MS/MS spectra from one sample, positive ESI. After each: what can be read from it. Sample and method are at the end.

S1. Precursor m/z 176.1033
55.9350	45;
60.0561	600;
70.0655	999 <C4H8N+ (C2H6N2O3 lost)>;
71.0688	67;
88.0217	49;
88.9686	53;
97.0079	62;
106.9921	76;
112.0872	50;
113.0711	242 <C5H9N2O+ (CH5NO2 lost)>;
114.0552	62 <C5H8NO2+ (CH6N2O lost)>;
115.0868	141 <C5H11N2O+ (CH3NO2 lost)>;
116.0708	605 <C5H10NO2+ (CH4N2O lost)>;
117.0741	75;
125.0030	135;
128.9512	156;
130.0979	234 <C5H12N3O+ (CH2O2 lost)>;
146.9617	85;
157.1086	45;
158.0925	166;
159.0766	539 <C6H11N2O3+ (NH3 lost)>;
160.0757	507
Annotation?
C6H13N3O3, [M+H]+: Citrulline or an isomer (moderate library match). OC(=O)C(N)CCCNC(N)=O. RT = 24 s

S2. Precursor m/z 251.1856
59.0496	999 <C3H7O+ (C9H20O4 lost)>;
74.9669	42;
86.0965	66;
117.0913	119 <C6H13O2+ (C6H14O3 lost)>;
126.1281	93;
134.8453	53;
235.8641	65
What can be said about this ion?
C12H27O5+; most likely C12H26O5 as [M+H]+. No structure assigned. RT = 165 s.
Candidates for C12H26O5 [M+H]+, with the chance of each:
Tetrapropylene glycol, CC(O)COC(C)COC(C)COC(C)CO, p=0.53
CC(O)COC(C)COCC(C)OCC(C)O, p=0.06
1-[2-[2-(2-hydroxypropoxy)propoxy]propoxy]propan-2-ol, CC(O)COCC(C)OCC(C)OCC(C)O, p=0.05
CC(O)COCC(C)OC(C)COCC(C)O, p=0.05
3-[3-[3-(3-hydroxypropoxy)propoxy]propoxy]propan-1-ol, OCCCOCCCOCCCOCCCO, p=0.05
not listed, p=0.26

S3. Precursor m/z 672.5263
86.8915	37;
87.0442	124 <C4H7O2+>;
89.0598	999 <C4H9O2+>;
100.9305	41;
131.0708	43 <C6H11O3+>;
133.0864	501 <C6H13O3+>;
177.1126	141 <C8H17O4+>;
177.2046	48;
275.0129	49;
357.3248	46;
459.2789	60;
582.7082	50;
623.3315	49
What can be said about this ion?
C34H74NO11+; most likely C34H70O11 as [M+NH4]+. No structure assigned. RT = 387 s.
Candidates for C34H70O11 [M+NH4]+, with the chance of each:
CCCCCCCCCCCCCCOCCOCCOCCOCCOCCOCCOCCOCCOCCOCCO, p=0.28
CCCCCCCCCCCCC(C)OCCOCCOCCOCCOCCOCCOCCOCCOCCOCCO (in silico), p=0.05
not listed, p=0.67

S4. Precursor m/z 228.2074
72.0811	999 <C4H10N+ (C8H16N2O lost)>;
86.0965	174 <C5H12N+ (C7H14N2O lost)>;
91.8903	186;
93.0701	79 <C7H9+ (C5H17N3O lost)>;
102.0913	76 <C5H12NO+ (C7H14N2 lost)>;
105.0337	69 <C7H5O+ (C5H21N3 lost)>;
109.0653	90 <C7H9O+ (C5H17N3 lost)>;
126.1280	135 <C8H16N+ (C4H10N2O lost)>;
149.0600	227;
156.1385	381 <C9H18NO+ (C3H8N2 lost)>;
183.1499	310 <C10H19N2O+ (C2H7N lost)>;
193.1230	80
Which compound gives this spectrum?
Ion formula C12H26N3O+; adduct and structure open. RT = 190 s

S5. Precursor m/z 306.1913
57.9358	53;
58.9082	51;
59.0496	77 <C3H7O+>;
72.0812	69;
75.0442	76 <C3H7O2+>;
86.0966	815;
90.9768	160;
93.9363	66;
95.0854	88 <C7H11+>;
97.0649	288 <C6H9O+>;
99.0442	66 <C5H7O2+>;
101.0600	79 <C5H9O2+>;
113.0599	697 <C6H9O2+ (C8H19NO4 lost)>;
119.9270	61;
126.1280	999;
133.1499	75;
137.9513	72;
137.9669	69
What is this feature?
Ion formula C14H28NO6+; adduct and structure open. RT = 211 s
